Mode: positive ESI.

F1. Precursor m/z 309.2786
[55.0551:3130] = C4H7+
[57.0708:2120] = C4H9+
[67.0551:3130] = C5H7+
[69.0707:10000] = C5H9+
[71.0499:650] = C4H7O+
[71.0863:1420] = C5H11+
[79.0549:1660] = C6H7+
[81.0706:9150] = C6H9+
[83.0862:2839] = C6H11+
[85.0655:1140] = C5H9O+
[91.0549:1060] = C7H7+
[93.0704:2991] = C7H9+
[95.0498:650] = C6H7O+
[95.0861:8262] = C7H11+
[97.0653:730] = C6H9O+
[97.1016:920] = C7H13+
[98.9846:790]
[99.0810:620] = C6H11O+
[105.0702:1090] = C8H9+
[107.0860:2810] = C8H11+
[109.1016:3989] = C8H13+
[111.0808:2260] = C7H11O+
[111.1173:1760] = C8H15+
[119.0859:900] = C9H11+
[121.1015:1801] = C9H13+
[123.1171:3669] = C9H15+
[135.1171:1360] = C10H15+
[137.1328:1660] = C10H17+
[139.1118:1070] = C9H15O+
[147.0443:1650]
[147.1168:700] = C11H15+
[149.1324:1310] = C11H17+
[249.0919:650]
[277.0853:990]
[291.2682:1220] = C20H35O+
[309.2786:1870] = precursor
Interpretation: Ion formula C20H37O2+; adduct and structure open. Likely class: Fatty Acyls. Confidence 1.00. Collision energy 27.5.

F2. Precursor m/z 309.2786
[55.0187:470] = C3H3O+
[55.0551:2749] = C4H7+
[57.0708:870] = C4H9+
[67.0551:2549] = C5H7+
[69.0707:10000] = C5H9+
[71.0499:660] = C4H7O+
[79.0550:1450] = C6H7+
[81.0705:5928] = C6H9+
[83.0862:1870] = C6H11+
[85.0655:950] = C5H9O+
[91.0549:1010] = C7H7+
[93.0704:2529] = C7H9+
[95.0497:500] = C6H7O+
[95.0861:4441] = C7H11+
[97.0652:730] = C6H9O+
[97.1017:640] = C7H13+
[99.0809:810] = C6H11O+
[105.0705:1020] = C8H9+
[107.0860:1940] = C8H11+
[109.1015:2450] = C8H13+
[111.0810:1250] = C7H11O+
[111.1172:2450] = C8H15+
[117.0702:470] = C9H9+
[119.0858:790] = C9H11+
[121.1015:1220] = C9H13+
[123.1171:1980] = C9H15+
[133.1011:470] = C10H13+
[135.1170:890] = C10H15+
[137.1326:850] = C10H17+
[139.1117:1320] = C9H15O+
[147.0439:1180]
[149.1329:1100] = C11H17+
[153.1275:630] = C10H17O+
[277.0858:580]
[291.2678:690] = C20H35O+
[309.2767:1490] = precursor
Interpretation: Ion formula C20H37O2+; adduct and structure open. Likely class: Fatty Acyls. Confidence 1.00. Collision energy 27.5.

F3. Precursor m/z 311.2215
[55.0551:1610] = C4H7+
[57.0707:2430] = C4H9+
[67.0552:1040] = C5H7+
[69.0706:1210] = C5H9+
[71.0863:900] = C5H11+
[79.0550:1210] = C6H7+
[81.0705:1190] = C6H9+
[83.0497:740] = C5H7O+
[89.9336:550]
[93.0703:1410] = C7H9+
[95.0862:1530] = C7H11+
[97.1014:680] = C7H13+
[99.0808:910] = C6H11O+
[105.0702:700] = C8H9+
[107.0861:1660] = C8H11+
[109.1019:540] = C8H13+
[111.0446:1630] = C6H7O2+
[119.0862:510] = C9H11+
[121.0650:750] = C8H9O+
[125.0597:640] = C7H9O2+
[125.0965:970] = C8H13O+
[153.0542:1240] = C8H9O3+
[165.1280:530] = C11H17O+
[181.1222:910] = C11H17O2+
[191.1068:950]
[209.1174:8848] = C12H17O3+
[210.1203:530]
[237.1124:6348]
[255.1229:750]
[275.1994:720]
[293.2109:10000] = C18H29O3+
Interpretation: Ion formula C18H31O4+; adduct and structure open. Confidence 0.99. Collision energy 27.5.

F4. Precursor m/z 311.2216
[55.0187:4050] = C3H3O+
[55.0551:4729] = C4H7+
[57.0708:3760] = C4H9+
[67.0551:9141] = C5H7+
[69.0707:2959] = C5H9+
[79.0549:4861] = C6H7+
[81.0705:6318] = C6H9+
[83.0498:2321] = C5H7O+
[83.0860:2549] = C6H11+
[91.0547:3889] = C7H7+
[93.0705:5439] = C7H9+
[95.0498:3010] = C6H7O+
[95.0862:8999] = C7H11+
[97.0651:1610] = C6H9O+
[97.1019:2030] = C7H13+
[105.0706:2170] = C8H9+
[107.0859:2010] = C8H11+
[109.1016:2330] = C8H13+
[111.0444:2639] = C6H7O2+
[119.0861:1920] = C9H11+
[121.0653:3230] = C8H9O+
[121.1016:2360] = C9H13+
[125.0962:4771] = C8H13O+
[137.0964:1990] = C9H13O+
[151.1118:1890] = C10H15O+
[153.0552:1360] = C8H9O3+
[159.1019:2220] = C8H15O3+
[163.1116:1390] = C11H15O+
[177.1280:1370] = C12H17O+
[181.1230:2030] = C11H17O2+
[191.1077:1541]
[209.1173:10000] = C12H17O3+
[237.1120:8140]
[265.2170:2891] = C17H29O2+
[275.2009:2280] = C18H27O2+
[293.2116:3081] = C18H29O3+
Interpretation: Ion formula C18H31O4+; adduct and structure open. Confidence 1.00. Collision energy 27.5.

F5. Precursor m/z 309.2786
[55.0551:3511] = C4H7+
[57.0708:2800] = C4H9+
[67.0550:5132] = C5H7+
[69.0707:5962] = C5H9+
[71.0864:1350] = C5H11+
[79.0549:2849] = C6H7+
[81.0706:10000] = C6H9+
[83.0497:960] = C5H7O+
[83.0862:3000] = C6H11+
[85.0652:800] = C5H9O+
[91.0548:2310] = C7H7+
[93.0704:4099] = C7H9+
[95.0497:1610] = C6H7O+
[95.0860:8198] = C7H11+
[97.0652:950] = C6H9O+
[97.1016:1639] = C7H13+
[105.0701:2300] = C8H9+
[107.0859:2450] = C8H11+
[109.0651:700] = C7H9O+
[109.1015:4109] = C8H13+
[111.0808:1460] = C7H11O+
[111.1174:1170] = C8H15+
[119.0857:1920] = C9H11+
[121.1014:2140] = C9H13+
[123.1170:2739] = C9H15+
[133.1009:1270] = C10H13+
[135.1173:1300] = C10H15+
[137.1326:1240] = C10H17+
[147.0441:1350]
[147.1165:1110] = C11H15+
[149.1325:1240] = C11H17+
[161.1326:850] = C12H17+
[273.2579:770] = C20H33+
[277.0858:870]
[291.2664:1030]
[309.2780:2529] = precursor
Interpretation: Ion formula C20H37O2+; adduct and structure open. Likely class: Fatty Acyls. Confidence 1.00. Collision energy 27.5.

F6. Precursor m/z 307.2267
[55.0551:4170] = C4H7+
[57.0344:1810] = C3H5O+
[67.0551:5811] = C5H7+
[69.0706:4390] = C5H9+
[71.0498:1960] = C4H7O+
[79.0549:5278] = C6H7+
[81.0705:6821] = C6H9+
[83.0861:2380] = C6H11+
[91.0546:6851] = C7H7+
[93.0704:5029] = C7H9+
[95.0496:2529] = C6H7O+
[95.0860:4629] = C7H11+
[97.1017:1730] = C7H13+
[105.0702:6499] = C8H9+
[107.0496:3049] = C7H7O+
[107.0857:3770] = C8H11+
[109.0651:3970] = C7H9O+
[109.1014:2891] = C8H13+
[117.0701:2240] = C9H9+
[119.0858:5439] = C9H11+
[121.0284:2000] = C7H5O2+
[121.0651:3899] = C8H9O+
[121.1015:2340] = C9H13+
[123.0806:2120] = C8H11O+
[131.0858:1851] = C10H11+
[133.1012:4221] = C10H13+
[135.0804:2571] = C9H11O+
[137.0961:2070] = C9H13O+
[145.1010:1851] = C11H13+
[147.1169:3040] = C11H15+
[151.1120:1801] = C10H15O+
[159.0805:3459] = C11H11O+
[163.0754:2661] = C10H11O2+
[275.2007:6602] = C18H27O2+
[289.1806:3760]
[307.2265:10000] = precursor
Interpretation: Ion formula C19H31O3+; adduct and structure open. Confidence 1.00. Collision energy 27.5.
Candidates for C19H30O3 [M+H]+, with the chance of each: CCC=CCC1C(=O)C=CC1CCCCCCCC(=O)OC (0.10); not listed (0.90)

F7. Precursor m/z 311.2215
[55.0187:5239] = C3H3O+
[55.0552:6982] = C4H7+
[57.0708:7358] = C4H9+
[67.0549:8472] = C5H7+
[69.0707:4741] = C5H9+
[71.0860:1620] = C5H11+
[79.0549:4690] = C6H7+
[81.0344:2240] = C5H5O+
[81.0706:6411] = C6H9+
[83.0501:2220] = C5H7O+
[83.0862:2200] = C6H11+
[91.0547:4299] = C7H7+
[93.0706:6782] = C7H9+
[95.0499:2839] = C6H7O+
[95.0861:6709] = C7H11+
[97.0654:2871] = C6H9O+
[97.1016:2581] = C7H13+
[105.0704:2720] = C8H9+
[107.0497:1830] = C7H7O+
[107.0859:2480] = C8H11+
[109.1015:2681] = C8H13+
[111.0444:1870] = C6H7O2+
[119.0857:2280] = C9H11+
[121.0649:1500] = C8H9O+
[121.1012:1550] = C9H13+
[125.0964:4651] = C8H13O+
[137.0965:2120] = C9H13O+
[151.1121:2681] = C10H15O+
[153.0548:2360] = C8H9O3+
[173.0604:1730]
[185.0586:1530]
[209.1172:10000] = C12H17O3+
[215.1070:4199]
[237.1126:7349]
[275.1993:2100]
[293.2115:3970] = C18H29O3+
Interpretation: Ion formula C18H31O4+; adduct and structure open. Confidence 1.00. Collision energy 27.5.

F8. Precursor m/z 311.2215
[55.0187:1860] = C3H3O+
[55.0550:4121] = C4H7+
[67.0550:6958] = C5H7+
[69.0343:1639] = C4H5O+
[69.0708:5479] = C5H9+
[79.0550:3579] = C6H7+
[81.0705:10000] = C6H9+
[83.0500:1580] = C5H7O+
[83.0862:2581] = C6H11+
[91.0549:3689] = C7H7+
[93.0704:2991] = C7H9+
[95.0860:7158] = C7H11+
[97.0650:1700] = C6H9O+
[105.0705:3840] = C8H9+
[107.0863:2390] = C8H11+
[109.0656:1410] = C7H9O+
[109.1016:3459] = C8H13+
[117.0704:1260] = C9H9+
[119.0860:2581] = C9H11+
[121.0653:1810] = C8H9O+
[121.1012:1450] = C9H13+
[123.0809:1660] = C8H11O+
[123.1175:1300] = C9H15+
[125.0964:1680] = C8H13O+
[131.0855:2710] = C10H11+
[133.1011:2720] = C10H13+
[135.0432:1220] = C8H7O2+
[135.1171:1560] = C10H15+
[137.0594:1880] = C8H9O2+
[145.1010:2350] = C11H13+
[147.1167:1530] = C11H15+
[163.1125:1220] = C11H15O+
[219.0815:2419]
[257.1903:1510] = C18H25O+
[275.2004:6348] = C18H27O2+
[293.2116:2480] = C18H29O3+
Interpretation: Ion formula C18H31O4+; adduct and structure open. Likely class: Fatty Acyls. Confidence 1.00. Collision energy 27.5.

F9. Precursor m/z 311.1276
[91.0547:500] = C7H7+
[94.0417:770]
[105.0705:870] = C8H9+
[109.0650:530] = C7H9O+
[122.0364:1410] = C7H6O2+•
[129.0699:430] = C10H9+
[133.0648:640] = C9H9O+
[137.0597:10000] = C8H9O2+
[144.0572:680]
[149.0598:690] = C9H9O2+
[155.0490:900] = C11H7O+
[159.0804:980] = C11H11O+
[161.0598:1370] = C10H9O2+
[165.0699:420] = C13H9+
[187.0755:2981] = C12H11O2+
[189.0696:810] = C15H9+
[190.0777:2900] = C15H10+•
[191.0854:5400] = C15H11+
[207.0810:770] = C15H11O+
[208.0881:720]
[218.0725:1810] = C16H10O+•
[219.0805:7021] = C16H11O+
[220.0879:900]
[235.0761:790] = C16H11O2+
[236.0831:1670] = C16H12O2+•
[247.0754:3159] = C17H11O2+
[248.0828:440]
[251.1067:8799] = C17H15O2+
[253.0854:720] = C16H13O3+
[261.0908:470] = C18H13O2+
[264.0787:930]
[279.1013:6118] = C18H15O3+
[280.1079:670]
[281.0814:990] = C17H13O4+
[296.1050:1020] = C18H16O4+•
[311.1276:6069] = precursor
Interpretation: Ion formula C19H19O4+; adduct and structure open. Confidence 1.00. Collision energy 27.5.

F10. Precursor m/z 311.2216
[55.0187:2030] = C3H3O+
[55.0551:6538] = C4H7+
[67.0551:7178] = C5H7+
[69.0706:3069] = C5H9+
[71.0312:1160]
[71.0863:5010] = C5H11+
[79.0549:4500] = C6H7+
[81.0342:2280] = C5H5O+
[81.0706:6362] = C6H9+
[83.0497:3311] = C5H7O+
[83.0862:3911] = C6H11+
[91.0549:2581] = C7H7+
[93.0704:3450] = C7H9+
[95.0497:4041] = C6H7O+
[95.0860:4851] = C7H11+
[97.0652:2571] = C6H9O+
[97.1016:2649] = C7H13+
[99.0809:2371] = C6H11O+
[105.0703:1680] = C8H9+
[107.0858:2900] = C8H11+
[109.1016:3030] = C8H13+
[119.0857:1930] = C9H11+
[121.1014:1050] = C9H13+
[125.0963:2820] = C8H13O+
[131.0857:1140] = C10H11+
[133.1014:1180] = C10H13+
[135.1172:1740] = C10H15+
[139.1119:3491] = C9H15O+
[145.1012:1331] = C11H13+
[151.1119:2010] = C10H15O+
[159.1171:1220] = C12H15+
[163.1114:2690] = C11H15O+
[177.1275:1240] = C12H17O+
[195.1381:1920] = C12H19O2+
[275.2008:3120] = C18H27O2+
[293.2112:10000] = C18H29O3+
Interpretation: Ion formula C18H31O4+; adduct and structure open. Confidence 1.00. Collision energy 27.5.

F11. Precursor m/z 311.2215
[55.0187:1180] = C3H3O+
[55.0551:3091] = C4H7+
[57.0343:1639] = C3H5O+
[57.0708:3740] = C4H9+
[67.0551:4729] = C5H7+
[69.0706:3850] = C5H9+
[79.0550:4199] = C6H7+
[81.0706:5718] = C6H9+
[83.0497:2581] = C5H7O+
[83.0861:1630] = C6H11+
[91.0547:2891] = C7H7+
[93.0704:4709] = C7H9+
[95.0498:1100] = C6H7O+
[95.0860:3621] = C7H11+
[97.0652:1630] = C6H9O+
[97.1019:1890] = C7H13+
[105.0704:2190] = C8H9+
[107.0861:2610] = C8H11+
[109.1015:1591] = C8H13+
[111.0445:1780] = C6H7O2+
[111.0806:1390] = C7H11O+
[119.0859:1820] = C9H11+
[121.1016:2729] = C9H13+
[125.0965:1350] = C8H13O+
[131.0855:1410] = C10H11+
[133.1010:1300] = C10H13+
[139.1119:2050] = C9H15O+
[145.1018:1120] = C11H13+
[149.0238:1410]
[153.0548:2140] = C8H9O3+
[193.0496:2920]
[203.1277:1780] = C10H19O4+
[209.1174:10000] = C12H17O3+
[237.1119:8770]
[275.2006:3330] = C18H27O2+
[293.2101:1580]
Interpretation: Ion formula C18H31O4+; adduct and structure open. Confidence 1.00. Collision energy 27.5.

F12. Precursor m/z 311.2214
[55.0187:2310] = C3H3O+
[55.0551:8579] = C4H7+
[57.0344:2230] = C3H5O+
[57.0708:5332] = C4H9+
[67.0551:9229] = C5H7+
[69.0706:6982] = C5H9+
[79.0549:8018] = C6H7+
[81.0707:9648] = C6H9+
[83.0500:1860] = C5H7O+
[83.0864:5830] = C6H11+
[91.0548:4751] = C7H7+
[93.0703:8760] = C7H9+
[95.0501:3069] = C6H7O+
[95.0860:8481] = C7H11+
[97.0651:2991] = C6H9O+
[97.1019:3110] = C7H13+
[105.0704:4871] = C8H9+
[107.0497:1780] = C7H7O+
[107.0859:6318] = C8H11+
[109.1014:6890] = C8H13+
[111.0446:3469] = C6H7O2+
[119.0859:3040] = C9H11+
[121.1016:5581] = C9H13+
[131.0860:3010] = C10H11+
[133.1014:3359] = C10H13+
[135.1169:3330] = C10H15+
[149.0963:1920] = C10H13O+
[153.0550:2090] = C8H9O3+
[173.1330:1670]
[201.1644:2480] = C15H21+
[209.1167:9849] = C12H17O3+
[215.1068:2020]
[219.1743:2080] = C15H23O+
[237.1122:7100]
[275.2008:5171] = C18H27O2+
[293.2108:10000] = C18H29O3+
Interpretation: Ion formula C18H31O4+; adduct and structure open. Confidence 1.00. Collision energy 27.5.

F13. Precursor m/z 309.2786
[55.0551:3679] = C4H7+
[57.0708:2959] = C4H9+
[67.0551:3401] = C5H7+
[69.0707:9121] = C5H9+
[70.0481:1130]
[71.0500:910] = C4H7O+
[71.0863:2120] = C5H11+
[79.0549:1840] = C6H7+
[81.0706:10000] = C6H9+
[83.0862:3860] = C6H11+
[85.0654:1591] = C5H9O+
[91.0546:1020] = C7H7+
[93.0704:3230] = C7H9+
[95.0861:8491] = C7H11+
[97.1017:1010] = C7H13+
[99.0809:1090] = C6H11O+
[105.0705:1090] = C8H9+
[107.0859:3879] = C8H11+
[109.1016:4819] = C8H13+
[111.0809:2891] = C7H11O+
[111.1172:1090] = C8H15+
[119.0861:1000] = C9H11+
[121.1013:2150] = C9H13+
[123.1171:4851] = C9H15+
[125.0962:770] = C8H13O+
[135.1170:1390] = C10H15+
[137.1327:1740] = C10H17+
[139.1118:1100] = C9H15O+
[147.0441:1040]
[147.1171:990] = C11H15+
[149.1323:1630] = C11H17+
[151.1486:690] = C11H19+
[153.1275:960] = C10H17O+
[163.1488:810] = C12H19+
[291.2683:1890] = C20H35O+
[309.2787:2371] = precursor
Interpretation: Ion formula C20H37O2+; adduct and structure open. Likely class: Fatty Acyls. Confidence 1.00. Collision energy 27.5.

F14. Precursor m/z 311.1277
[67.0551:780] = C5H7+
[79.0549:590] = C6H7+
[81.0705:700] = C6H9+
[91.0546:1070] = C7H7+
[105.0704:1020] = C8H9+
[109.0654:640] = C7H9O+
[122.0365:1320] = C7H6O2+•
[129.0703:630] = C10H9+
[131.0490:520] = C9H7O+
[133.0649:770] = C9H9O+
[137.0597:10000] = C8H9O2+
[149.0597:560] = C9H9O2+
[155.0492:920] = C11H7O+
[159.0806:830] = C11H11O+
[161.0595:1260] = C10H9O2+
[187.0753:3220] = C12H11O2+
[189.0697:790] = C15H9+
[190.0775:2720] = C15H10+•
[191.0855:5122] = C15H11+
[207.0806:710] = C15H11O+
[208.0880:880]
[218.0727:1550] = C16H10O+•
[219.0804:7349] = C16H11O+
[220.0871:1020]
[235.0756:930] = C16H11O2+
[236.0833:1560] = C16H12O2+•
[247.0754:3191] = C17H11O2+
[251.1066:9009] = C17H15O2+
[253.0854:920] = C16H13O3+
[261.0905:620] = C18H13O2+
[264.0787:1281] = C17H12O3+•
[279.1016:6611] = C18H15O3+
[280.1071:800]
[281.0811:1100] = C17H13O4+
[296.1041:1220] = C18H16O4+•
[311.1274:6138] = precursor
Interpretation: Ion formula C19H19O4+; adduct and structure open. Confidence 1.00. Collision energy 27.5.

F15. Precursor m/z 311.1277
[79.0547:560] = C6H7+
[81.0704:1150] = C6H9+
[91.0548:1550] = C7H7+
[95.0858:590] = C7H11+
[98.9847:1230]
[105.0702:950] = C8H9+
[109.0653:630] = C7H9O+
[122.0364:860]
[129.0702:620] = C10H9+
[133.0646:560] = C9H9O+
[137.0597:10000] = C8H9O2+
[149.0592:610] = C9H9O2+
[155.0494:710] = C11H7O+
[159.0806:900] = C11H11O+
[161.0598:1429] = C10H9O2+
[176.1433:950]
[187.0753:2810] = C12H11O2+
[189.0701:720] = C15H9+
[190.0778:2549] = C15H10+•
[191.0855:4771] = C15H11+
[207.0809:750] = C15H11O+
[208.0880:820]
[218.0726:1530] = C16H10O+•
[219.0805:7090] = C16H11O+
[220.0876:880]
[235.0756:790] = C16H11O2+
[236.0838:1350] = C16H12O2+•
[247.0754:2710] = C17H11O2+
[251.1067:8950] = C17H15O2+
[253.0862:700] = C16H13O3+
[264.0780:970]
[279.1017:6152] = C18H15O3+
[280.1095:670]
[281.0810:960] = C17H13O4+
[296.1048:960]
[311.1274:5952] = precursor
Interpretation: Ion formula C19H19O4+; adduct and structure open. Confidence 1.00. Collision energy 27.5.

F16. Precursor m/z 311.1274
[79.0548:500] = C6H7+
[91.0549:630] = C7H7+
[105.0705:720] = C8H9+
[109.0652:600] = C7H9O+
[122.0365:1170] = C7H6O2+•
[133.0654:780] = C9H9O+
[137.0597:10000] = C8H9O2+
[144.0569:440]
[149.0597:540] = C9H9O2+
[153.0180:520] = C7H5O4+
[155.0490:880] = C11H7O+
[159.0803:870] = C11H11O+
[161.0600:1281] = C10H9O2+
[165.0701:560] = C13H9+
[172.0519:440]
[187.0753:2971] = C12H11O2+
[189.0702:750] = C15H9+
[190.0777:3110] = C15H10+•
[191.0854:5820] = C15H11+
[205.0646:450] = C15H9O+
[207.0808:600] = C15H11O+
[208.0881:820]
[218.0725:1600] = C16H10O+•
[219.0804:7271] = C16H11O+
[220.0875:970]
[235.0755:860] = C16H11O2+
[236.0830:1591] = C16H12O2+•
[247.0755:3220] = C17H11O2+
[251.1065:9712] = C17H15O2+
[253.0861:840] = C16H13O3+
[264.0775:1100] = C17H12O3+•
[279.1015:7070] = C18H15O3+
[280.1067:590]
[281.0808:1180] = C17H13O4+
[296.1048:1320] = C18H16O4+•
[311.1276:7168] = precursor
Interpretation: Ion formula C19H19O4+; adduct and structure open. Confidence 1.00. Collision energy 27.5.

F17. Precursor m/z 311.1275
[79.0548:420] = C6H7+
[91.0546:660] = C7H7+
[94.0417:590]
[105.0702:1210] = C8H9+
[107.0494:570] = C7H7O+
[109.0649:570] = C7H9O+
[122.0362:1270] = C7H6O2+•
[129.0699:660] = C10H9+
[131.0493:420] = C9H7O+
[133.0649:980] = C9H9O+
[137.0597:10000] = C8H9O2+
[149.0597:900] = C9H9O2+
[155.0491:700] = C11H7O+
[159.0805:870] = C11H11O+
[161.0597:1851] = C10H9O2+
[175.0755:440] = C11H11O2+
[187.0753:2690] = C12H11O2+
[189.0699:630] = C15H9+
[190.0774:3010] = C15H10+•
[191.0854:4800] = C15H11+
[207.0806:650] = C15H11O+
[208.0882:880]
[218.0726:1410] = C16H10O+•
[219.0803:6602] = C16H11O+
[220.0869:780]
[235.0751:870] = C16H11O2+
[236.0829:1400] = C16H12O2+•
[247.0754:2900] = C17H11O2+
[251.1066:8359] = C17H15O2+
[253.0854:510] = C16H13O3+
[264.0790:1010] = C17H12O3+•
[279.1015:6509] = C18H15O3+
[280.1083:650]
[281.0807:960] = C17H13O4+
[296.1041:1220] = C18H16O4+•
[311.1274:5298] = precursor
Interpretation: Ion formula C19H19O4+; adduct and structure open. Confidence 1.00. Collision energy 27.5.

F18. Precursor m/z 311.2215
[55.0186:1670] = C3H3O+
[55.0551:10000] = C4H7+
[57.0344:3401] = C3H5O+
[57.0708:4529] = C4H9+
[67.0551:8389] = C5H7+
[69.0707:9731] = C5H9+
[79.0549:3931] = C6H7+
[81.0706:8032] = C6H9+
[83.0498:1910] = C5H7O+
[83.0862:8311] = C6H11+
[91.0549:3450] = C7H7+
[93.0705:5088] = C7H9+
[95.0861:5562] = C7H11+
[97.0654:1490] = C6H9O+
[97.1016:4619] = C7H13+
[105.0704:2720] = C8H9+
[107.0859:2991] = C8H11+
[109.1016:4729] = C8H13+
[111.0444:1740] = C6H7O2+
[111.0808:1530] = C7H11O+
[111.1172:1420] = C8H15+
[119.0859:2100] = C9H11+
[121.1013:1689] = C9H13+
[133.1014:3101] = C10H13+
[135.0444:2130] = C8H7O2+
[135.1171:2330] = C10H15+
[145.1010:1410] = C11H13+
[149.0965:1541] = C10H13O+
[151.1117:1830] = C10H15O+
[161.0962:1400] = C11H13O+
[163.1122:1580] = C11H15O+
[181.1223:1530] = C11H17O2+
[209.1174:4231] = C12H17O3+
[237.1122:2400]
[275.2014:4490] = C18H27O2+
[293.2109:8140] = C18H29O3+
Interpretation: Ion formula C18H31O4+; adduct and structure open. Confidence 1.00. Collision energy 27.5.

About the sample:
Species named by the depositors: Indigofera bungeana
MS platform: Q Exactive
Dataset: Reference metabolome of Indigofera bungeana, several tissues, redundant spectra removed
